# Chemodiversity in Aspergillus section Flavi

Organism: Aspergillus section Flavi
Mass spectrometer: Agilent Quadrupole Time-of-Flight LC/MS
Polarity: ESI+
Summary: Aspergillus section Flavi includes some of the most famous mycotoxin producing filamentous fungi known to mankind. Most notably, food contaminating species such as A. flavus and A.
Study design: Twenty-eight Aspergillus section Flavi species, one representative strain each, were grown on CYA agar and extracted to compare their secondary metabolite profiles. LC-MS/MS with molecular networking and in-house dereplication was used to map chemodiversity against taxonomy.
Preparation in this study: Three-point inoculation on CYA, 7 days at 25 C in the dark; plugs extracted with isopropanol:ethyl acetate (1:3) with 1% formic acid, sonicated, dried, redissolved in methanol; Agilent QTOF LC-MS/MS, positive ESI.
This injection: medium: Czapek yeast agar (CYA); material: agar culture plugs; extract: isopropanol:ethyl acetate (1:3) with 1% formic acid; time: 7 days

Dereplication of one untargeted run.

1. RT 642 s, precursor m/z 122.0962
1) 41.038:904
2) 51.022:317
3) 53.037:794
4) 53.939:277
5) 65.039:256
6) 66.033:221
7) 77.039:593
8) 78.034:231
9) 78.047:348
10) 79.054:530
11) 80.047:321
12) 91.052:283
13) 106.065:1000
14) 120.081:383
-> Composition C8H12N+; not identified further. Likely class: Pyridines and derivatives. Confidence 1.00.
Assigned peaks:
  41.038 = C3H5+ (C5H7N lost)
  51.022 = C4H3+ (C4H9N lost)
  65.039 = C5H5+ (C3H7N lost)
  66.033 = C4H4N+ (C4H8 lost)
  77.039 = C6H5+ (C2H7N lost)
  78.034 = C5H4N+ (C3H8 lost)
  79.054 = C6H7+ (C2H5N lost)
  106.065 = C7H8N+ (CH4 lost)

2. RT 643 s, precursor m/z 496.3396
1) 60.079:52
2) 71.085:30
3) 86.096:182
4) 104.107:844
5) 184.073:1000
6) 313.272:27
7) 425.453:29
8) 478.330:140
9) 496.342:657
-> LPC 16:0, C24H50NO7P, [M+H]+; lysophosphatidylcholine by its class-specific fragments.
Assigned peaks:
  86.096 = C5H12N+
  104.107 = C5H14NO+
  184.073 = C5H15NO4P+
  478.330 = C24H49NO6P+ (H2O lost)
  496.342 = precursor

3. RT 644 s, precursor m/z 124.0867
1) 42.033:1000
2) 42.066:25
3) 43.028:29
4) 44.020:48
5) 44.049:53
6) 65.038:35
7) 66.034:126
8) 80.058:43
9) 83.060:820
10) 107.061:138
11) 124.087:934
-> Composition C6H10N3+; not identified further. Confidence 1.00.
Assigned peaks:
  42.033 = C2H4N+ (C4H6N2 lost)
  44.049 = C2H6N+ (C4H4N2 lost)
  66.034 = C4H4N+ (C2H6N2 lost)
  83.060 = C4H7N2+ (C2H3N lost)
  107.061 = C6H7N2+ (NH3 lost)
  124.087 = precursor

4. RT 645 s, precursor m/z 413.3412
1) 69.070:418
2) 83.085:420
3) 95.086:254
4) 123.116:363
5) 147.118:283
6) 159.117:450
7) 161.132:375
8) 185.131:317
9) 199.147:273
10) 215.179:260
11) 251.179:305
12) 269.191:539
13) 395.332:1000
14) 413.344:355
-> Composition C28H45O2+; not identified further. Likely class: Steroids and steroid derivatives. Confidence 1.00.
Assigned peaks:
  69.070 = C5H9+
  83.085 = C6H11+
  95.086 = C7H11+
  123.116 = C9H15+
  159.117 = C12H15+
  161.132 = C12H17+
  215.179 = C16H23+ (C12H22O2 lost)
  269.191 = C19H25O+ (C9H20O lost)
  395.332 = C28H43O+ (H2O lost)
  413.344 = precursor

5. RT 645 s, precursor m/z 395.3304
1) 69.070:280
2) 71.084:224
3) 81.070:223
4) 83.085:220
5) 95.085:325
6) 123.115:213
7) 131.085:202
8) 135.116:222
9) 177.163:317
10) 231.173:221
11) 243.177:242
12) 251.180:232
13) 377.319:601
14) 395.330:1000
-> Tentative composition C28H43O+. Confidence 0.87.
Assigned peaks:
  69.070 = C5H9+
  81.070 = C6H9+
  83.085 = C6H11+
  95.085 = C7H11+
  131.085 = C10H11+
  135.116 = C10H15+
  177.163 = C13H21+
  231.173 = C16H23O+ (C12H20 lost)
  251.180 = C19H23+ (C9H20O lost)
  377.319 = C28H41+ (H2O lost)
  395.330 = precursor

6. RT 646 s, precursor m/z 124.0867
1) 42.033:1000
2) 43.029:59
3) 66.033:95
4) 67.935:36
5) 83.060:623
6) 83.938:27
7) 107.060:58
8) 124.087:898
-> Composition C6H10N3+; not identified further. Confidence 1.00.
Assigned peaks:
  42.033 = C2H4N+ (C4H6N2 lost)
  66.033 = C4H4N+ (C2H6N2 lost)
  83.060 = C4H7N2+ (C2H3N lost)
  107.060 = C6H7N2+ (NH3 lost)
  124.087 = precursor

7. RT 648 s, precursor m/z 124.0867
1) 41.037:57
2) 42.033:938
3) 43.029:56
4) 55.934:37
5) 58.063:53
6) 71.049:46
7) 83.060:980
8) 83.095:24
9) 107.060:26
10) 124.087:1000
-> Composition C6H10N3+; not identified further. Confidence 0.98.
Assigned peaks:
  42.033 = C2H4N+ (C4H6N2 lost)
  83.060 = C4H7N2+ (C2H3N lost)
  124.087 = precursor

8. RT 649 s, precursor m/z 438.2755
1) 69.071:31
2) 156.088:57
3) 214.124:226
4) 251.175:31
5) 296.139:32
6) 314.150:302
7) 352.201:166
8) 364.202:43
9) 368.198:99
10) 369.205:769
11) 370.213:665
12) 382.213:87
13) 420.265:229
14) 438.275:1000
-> C26H36N3O3+; most likely C26H35N3O3 as [M+H]+. No structure assigned. Confidence 0.97.
Assigned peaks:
  251.175 = C14H23N2O2+ (C12H13NO lost)
  296.139 = C17H18N3O2+ (C9H18O lost)
  314.150 = C17H20N3O3+ (C9H16 lost)
  352.201 = C21H26N3O2+ (C5H10O lost)
  364.202 = C22H26N3O2+ (C4H10O lost)
  368.198 = C21H26N3O3+ (C5H10 lost)
  369.205 = C21H27N3O3+•
  370.213 = C21H28N3O3+ (C5H8 lost)
  382.213 = C22H28N3O3+ (C4H8 lost)
  420.265 = C26H34N3O2+ (H2O lost)
  438.275 = precursor

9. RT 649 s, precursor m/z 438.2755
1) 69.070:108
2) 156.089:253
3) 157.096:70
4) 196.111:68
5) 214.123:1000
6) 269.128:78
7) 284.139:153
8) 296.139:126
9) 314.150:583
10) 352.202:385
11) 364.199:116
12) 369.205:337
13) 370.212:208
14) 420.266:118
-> C26H36N3O3+; most likely C26H35N3O3 as [M+H]+. No structure assigned. Likely class: Indoles and derivatives. Confidence 0.97.
Assigned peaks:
  69.070 = C5H9+
  157.096 = C7H13N2O2+
  196.111 = C14H14N+
  214.123 = C14H16NO+
  269.128 = C16H17N2O2+ (C10H19NO lost)
  284.139 = C16H18N3O2+ (C10H18O lost)
  296.139 = C17H18N3O2+ (C9H18O lost)
  314.150 = C17H20N3O3+ (C9H16 lost)
  352.202 = C21H26N3O2+ (C5H10O lost)
  369.205 = C21H27N3O3+•
  370.212 = C21H28N3O3+ (C5H8 lost)
  420.266 = C26H34N3O2+ (H2O lost)

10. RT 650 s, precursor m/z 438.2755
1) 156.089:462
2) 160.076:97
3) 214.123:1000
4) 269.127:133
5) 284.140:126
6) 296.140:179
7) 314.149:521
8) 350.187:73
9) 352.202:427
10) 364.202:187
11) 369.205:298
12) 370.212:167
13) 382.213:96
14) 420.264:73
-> C26H36N3O3+; most likely C26H35N3O3 as [M+H]+. No structure assigned. Likely class: Indoles and derivatives. Confidence 0.97.
Assigned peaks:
  160.076 = C10H10NO+
  214.123 = C14H16NO+
  269.127 = C16H17N2O2+ (C10H19NO lost)
  284.140 = C16H18N3O2+ (C10H18O lost)
  314.149 = C17H20N3O3+ (C9H16 lost)
  350.187 = C21H24N3O2+ (C5H12O lost)
  352.202 = C21H26N3O2+ (C5H10O lost)
  364.202 = C22H26N3O2+ (C4H10O lost)
  369.205 = C21H27N3O3+•
  370.212 = C21H28N3O3+ (C5H8 lost)
  382.213 = C22H28N3O3+ (C4H8 lost)
  420.264 = C26H34N3O2+ (H2O lost)

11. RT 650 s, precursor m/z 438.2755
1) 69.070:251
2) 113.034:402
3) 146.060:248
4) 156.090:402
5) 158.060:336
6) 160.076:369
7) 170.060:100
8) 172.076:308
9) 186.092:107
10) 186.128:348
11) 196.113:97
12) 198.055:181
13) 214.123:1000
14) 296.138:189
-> C26H36N3O3+; most likely C26H35N3O3 as [M+H]+. No structure assigned. Confidence 0.96.
Assigned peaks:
  69.070 = C5H9+
  113.034 = C4H5N2O2+
  146.060 = C9H8NO+
  158.060 = C10H8NO+
  160.076 = C10H10NO+
  170.060 = C11H8NO+
  172.076 = C11H10NO+
  186.128 = C13H16N+
  196.113 = C14H14N+
  198.055 = C12H8NO2+
  214.123 = C14H16NO+
  296.138 = C17H18N3O2+ (C9H18O lost)

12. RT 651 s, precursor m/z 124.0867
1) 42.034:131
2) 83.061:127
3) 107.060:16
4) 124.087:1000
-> Composition C6H10N3+; not identified further. Confidence 1.00.
Assigned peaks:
  42.034 = C2H4N+ (C4H6N2 lost)
  83.061 = C4H7N2+ (C2H3N lost)
  107.060 = C6H7N2+ (NH3 lost)
  124.087 = precursor
